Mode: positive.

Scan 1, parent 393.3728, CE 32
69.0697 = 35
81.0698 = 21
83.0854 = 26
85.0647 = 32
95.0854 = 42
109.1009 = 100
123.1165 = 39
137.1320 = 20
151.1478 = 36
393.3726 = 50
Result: Ion formula C26H49O2+; adduct and structure open. RT = 6.8 min

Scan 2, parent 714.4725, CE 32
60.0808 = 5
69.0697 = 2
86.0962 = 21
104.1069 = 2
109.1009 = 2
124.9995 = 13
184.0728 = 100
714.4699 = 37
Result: Ion formula C38H69NO9P+; adduct and structure open. RT = 6.8 min

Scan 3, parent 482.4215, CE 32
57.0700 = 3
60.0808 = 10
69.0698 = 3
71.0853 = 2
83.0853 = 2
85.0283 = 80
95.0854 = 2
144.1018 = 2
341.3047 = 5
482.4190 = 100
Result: Level 3: CAR 22:1 | C29H55NO4 | [M+H]+. RT = 6.8 min

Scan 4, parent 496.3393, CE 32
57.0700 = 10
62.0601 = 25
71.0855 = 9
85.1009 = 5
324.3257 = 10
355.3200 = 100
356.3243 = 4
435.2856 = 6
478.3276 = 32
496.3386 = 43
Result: [M+H]+ of LPE 19:0, C24H50NO7P (rule-based lipid annotation). Branching and the place of the chain on the backbone are not determined. RT = 6.8 min

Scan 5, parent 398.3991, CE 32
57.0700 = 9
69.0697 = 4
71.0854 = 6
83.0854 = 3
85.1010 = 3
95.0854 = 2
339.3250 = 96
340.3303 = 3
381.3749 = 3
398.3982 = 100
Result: Ion C25H52NO2+, likely [M]+ of C25H52NO2; structure open. RT = 6.8 min.
Ranked candidates for C25H52NO2 [M]+: 2-icosanoyloxyethyl(trimethyl)azanium, CCCCCCCCCCCCCCCCCCCC(=O)OCC[N+](C)(C)C (in silico) 0.19 | something else 0.81

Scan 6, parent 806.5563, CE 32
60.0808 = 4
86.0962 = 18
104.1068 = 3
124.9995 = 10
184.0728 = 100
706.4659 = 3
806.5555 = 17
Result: Ion formula C42H81NO11P+; adduct and structure open. Class: Glycerophospholipids. RT = 6.8 min

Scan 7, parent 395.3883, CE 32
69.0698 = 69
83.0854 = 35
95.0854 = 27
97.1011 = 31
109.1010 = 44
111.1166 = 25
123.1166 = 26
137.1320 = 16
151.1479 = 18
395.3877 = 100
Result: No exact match. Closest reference: FA 22:1 ([M+H]+ 339.3258), shifted by +56.0626 (+C4H8). Ion C26H51O2+, neutral C26H50O2. Probably C4H8 more (longer chain); the site is not known. The formula is firmer than the structure. RT = 6.9 min

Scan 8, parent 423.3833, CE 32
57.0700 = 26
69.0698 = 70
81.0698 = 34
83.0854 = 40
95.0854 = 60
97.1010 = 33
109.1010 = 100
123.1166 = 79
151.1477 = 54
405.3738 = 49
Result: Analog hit: MG 18:1 | [M+H-H2O]+ | delta +84.0939 | +C6H12. Ion formula C27H51O3+. The formula is firmer than the structure. RT = 6.9 min

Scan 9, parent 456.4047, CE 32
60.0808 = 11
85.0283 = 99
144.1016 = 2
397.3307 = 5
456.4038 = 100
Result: CAR 20:0, C27H53NO4, [M+H]+; acylcarnitine by its class-specific fragments. The spectrum gives chain length, not branching or attachment site. RT = 6.9 min

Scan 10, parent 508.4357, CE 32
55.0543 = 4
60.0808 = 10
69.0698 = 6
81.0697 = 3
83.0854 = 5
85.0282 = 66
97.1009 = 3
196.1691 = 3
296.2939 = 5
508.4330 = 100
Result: Ion C31H58NO4+, likely [M+H]+ of C31H57NO4; structure open. Class: Fatty Acyls. RT = 6.9 min

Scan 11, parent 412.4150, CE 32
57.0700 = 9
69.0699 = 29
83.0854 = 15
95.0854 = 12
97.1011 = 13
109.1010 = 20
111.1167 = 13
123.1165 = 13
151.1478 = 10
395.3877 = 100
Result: Ion C26H54NO2+, likely [M+NH4]+ of C26H50O2; structure open. RT = 6.9 min

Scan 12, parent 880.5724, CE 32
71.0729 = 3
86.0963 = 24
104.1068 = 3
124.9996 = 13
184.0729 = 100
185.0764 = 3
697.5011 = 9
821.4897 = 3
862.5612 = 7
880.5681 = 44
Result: Not annotated. RT = 6.9 min

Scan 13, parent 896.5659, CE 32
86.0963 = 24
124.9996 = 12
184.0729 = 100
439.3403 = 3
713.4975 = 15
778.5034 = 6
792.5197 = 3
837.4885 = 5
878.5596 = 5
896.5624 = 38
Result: Not annotated. RT = 6.9 min

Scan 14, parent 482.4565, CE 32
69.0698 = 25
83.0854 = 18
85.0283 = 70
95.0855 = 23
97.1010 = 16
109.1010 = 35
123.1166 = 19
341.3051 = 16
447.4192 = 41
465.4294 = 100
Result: Ion formula C30H60NO3+; adduct and structure open. RT = 6.9 min

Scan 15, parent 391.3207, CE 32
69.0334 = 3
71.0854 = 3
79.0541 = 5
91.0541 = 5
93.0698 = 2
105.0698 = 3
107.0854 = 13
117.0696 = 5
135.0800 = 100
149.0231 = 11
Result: Ion formula C25H43O3+; adduct and structure open. RT = 6.9 min

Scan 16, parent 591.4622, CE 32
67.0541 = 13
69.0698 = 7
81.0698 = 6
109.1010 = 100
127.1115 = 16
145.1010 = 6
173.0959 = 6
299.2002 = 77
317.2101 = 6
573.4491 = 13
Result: Ion formula C36H63O6+; adduct and structure open. RT = 7.0 min

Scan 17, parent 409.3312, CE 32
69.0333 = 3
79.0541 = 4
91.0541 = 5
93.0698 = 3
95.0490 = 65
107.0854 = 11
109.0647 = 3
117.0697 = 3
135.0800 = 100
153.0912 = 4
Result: Ion C25H45O4+, likely [M+H]+ of C25H44O4; structure open. RT = 7.0 min

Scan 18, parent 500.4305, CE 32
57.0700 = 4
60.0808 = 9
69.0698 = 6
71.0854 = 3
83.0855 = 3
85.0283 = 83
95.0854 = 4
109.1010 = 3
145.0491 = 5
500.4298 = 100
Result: acylcarnitine; CAR 22:0;O; C29H57NO5; [M+H]+. RT = 7.0 min

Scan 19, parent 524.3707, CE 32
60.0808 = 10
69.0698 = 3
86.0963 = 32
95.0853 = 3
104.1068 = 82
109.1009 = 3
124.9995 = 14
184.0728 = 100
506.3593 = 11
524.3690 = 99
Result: Fragments are those of a lysophosphatidylcholine. Mass fits LPC 18:0, C26H54NO7P, as [M+H]+. RT = 7.0 min

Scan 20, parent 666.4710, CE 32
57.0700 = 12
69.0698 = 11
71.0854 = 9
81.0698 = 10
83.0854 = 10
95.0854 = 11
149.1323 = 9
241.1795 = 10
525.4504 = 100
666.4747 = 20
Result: Ion formula C34H69NO9P+; adduct and structure open. RT = 7.0 min

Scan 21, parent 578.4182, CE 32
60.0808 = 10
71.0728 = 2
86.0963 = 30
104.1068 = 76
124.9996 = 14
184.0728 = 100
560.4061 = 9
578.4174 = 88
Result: [M+H]+ of LPC 22:1, C30H60NO7P (rule-based lipid annotation). RT = 7.0 min

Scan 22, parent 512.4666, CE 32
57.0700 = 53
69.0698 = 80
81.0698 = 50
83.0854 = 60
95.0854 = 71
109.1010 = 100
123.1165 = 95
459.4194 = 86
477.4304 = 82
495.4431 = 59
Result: Ion C31H62NO4+, likely [M+NH4]+ of C31H58O4; structure open. RT = 7.0 min

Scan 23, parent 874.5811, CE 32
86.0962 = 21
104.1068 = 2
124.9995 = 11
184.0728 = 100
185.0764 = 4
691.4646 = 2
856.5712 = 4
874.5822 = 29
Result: Unassigned. RT = 7.0 min

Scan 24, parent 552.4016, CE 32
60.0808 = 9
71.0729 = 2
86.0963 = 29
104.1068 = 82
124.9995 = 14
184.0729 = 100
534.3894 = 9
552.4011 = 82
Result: lysophosphatidylcholine; LPC 20:0; C28H58NO7P; [M+H]+. RT = 7.0 min

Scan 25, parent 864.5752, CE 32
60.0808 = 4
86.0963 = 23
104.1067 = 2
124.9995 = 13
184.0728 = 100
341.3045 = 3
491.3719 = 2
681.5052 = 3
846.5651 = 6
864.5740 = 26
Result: No confident match or formula. RT = 7.0 min

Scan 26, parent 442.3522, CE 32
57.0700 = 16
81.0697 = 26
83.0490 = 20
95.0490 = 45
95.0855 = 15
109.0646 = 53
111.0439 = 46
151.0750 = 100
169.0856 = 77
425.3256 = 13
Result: Ion formula C25H48NO5+; adduct and structure open. RT = 7.0 min

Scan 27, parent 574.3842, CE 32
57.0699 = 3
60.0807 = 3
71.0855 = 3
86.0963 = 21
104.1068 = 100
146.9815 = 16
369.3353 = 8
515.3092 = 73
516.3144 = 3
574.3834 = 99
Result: Ion C28H58NNaO7P+, likely [M+Na]+ of C28H58NO7P; structure open. Class: Glycerophospholipids. RT = 7.0 min

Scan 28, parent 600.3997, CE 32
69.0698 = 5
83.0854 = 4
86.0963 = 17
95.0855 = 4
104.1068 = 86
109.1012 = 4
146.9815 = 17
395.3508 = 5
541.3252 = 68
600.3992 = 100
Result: Lipid LPC 22:1 (C30H60NO7P, [M+Na]+); chains and positions are not fixed. RT = 7.0 min

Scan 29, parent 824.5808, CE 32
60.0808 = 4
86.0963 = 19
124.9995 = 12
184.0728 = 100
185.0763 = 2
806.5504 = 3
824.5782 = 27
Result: Lipid PC 38:5;O (C46H82NO9P, [M+H]+); chains and positions are not fixed. RT = 7.0 min

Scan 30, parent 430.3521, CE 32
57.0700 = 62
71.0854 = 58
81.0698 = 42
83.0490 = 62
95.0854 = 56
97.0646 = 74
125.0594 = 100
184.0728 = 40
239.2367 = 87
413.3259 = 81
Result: Formula only (level 4): ion C24H48NO5+; adduct uncertain. RT = 7.1 min

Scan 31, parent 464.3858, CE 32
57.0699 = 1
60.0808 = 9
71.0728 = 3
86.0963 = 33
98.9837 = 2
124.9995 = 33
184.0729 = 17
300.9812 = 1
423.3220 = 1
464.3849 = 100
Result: Ion formula C25H55NO4P+; adduct and structure open. RT = 7.1 min

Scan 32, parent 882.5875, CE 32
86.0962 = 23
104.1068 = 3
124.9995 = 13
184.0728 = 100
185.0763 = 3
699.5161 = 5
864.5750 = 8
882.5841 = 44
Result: Unassigned. RT = 7.1 min

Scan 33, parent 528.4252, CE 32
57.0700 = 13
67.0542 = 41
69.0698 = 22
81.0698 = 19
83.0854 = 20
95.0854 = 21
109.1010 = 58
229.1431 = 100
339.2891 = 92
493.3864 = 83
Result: Ion C30H58NO6+, likely [M+NH4]+ of C30H54O6; structure open. Class: Glycerolipids. RT = 7.1 min

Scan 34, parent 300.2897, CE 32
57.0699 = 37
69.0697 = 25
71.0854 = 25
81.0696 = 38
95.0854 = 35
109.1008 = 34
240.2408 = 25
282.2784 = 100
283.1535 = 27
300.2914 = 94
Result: Ion C18H38NO2+, likely [M+H]+ of C18H37NO2; structure open. RT = 7.1 min.
Ranked candidates for C18H37NO2 [M+H]+: Palmitoylethanolamide, CCCCCCCCCCCCCCCC(=O)NCCO 0.18 | something else 0.82

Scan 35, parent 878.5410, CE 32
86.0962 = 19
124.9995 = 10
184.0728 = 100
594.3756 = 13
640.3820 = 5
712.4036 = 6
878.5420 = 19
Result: No confident match or formula. RT = 7.1 min

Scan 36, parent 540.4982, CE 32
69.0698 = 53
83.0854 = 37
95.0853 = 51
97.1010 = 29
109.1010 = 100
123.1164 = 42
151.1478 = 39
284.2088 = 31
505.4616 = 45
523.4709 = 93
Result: Ion C33H66NO4+, likely [M+NH4]+ of C33H62O4; structure open. RT = 7.1 min

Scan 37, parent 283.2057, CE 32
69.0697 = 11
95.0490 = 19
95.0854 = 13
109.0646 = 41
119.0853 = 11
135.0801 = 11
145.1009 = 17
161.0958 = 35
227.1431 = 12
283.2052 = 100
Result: Ion formula C20H27O+; adduct and structure open. RT = 7.1 min

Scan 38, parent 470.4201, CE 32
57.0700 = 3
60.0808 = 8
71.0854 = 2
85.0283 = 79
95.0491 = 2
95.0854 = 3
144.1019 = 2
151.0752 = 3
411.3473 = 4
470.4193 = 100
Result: [M+H]+ of CAR 21:0, C28H55NO4 (rule-based lipid annotation). RT = 7.1 min

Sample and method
Source: Mus musculus
Instrument: Thermo Q Exactive HF hybrid Orbitrap
Medium: standard chow diet
Material: liver
Study: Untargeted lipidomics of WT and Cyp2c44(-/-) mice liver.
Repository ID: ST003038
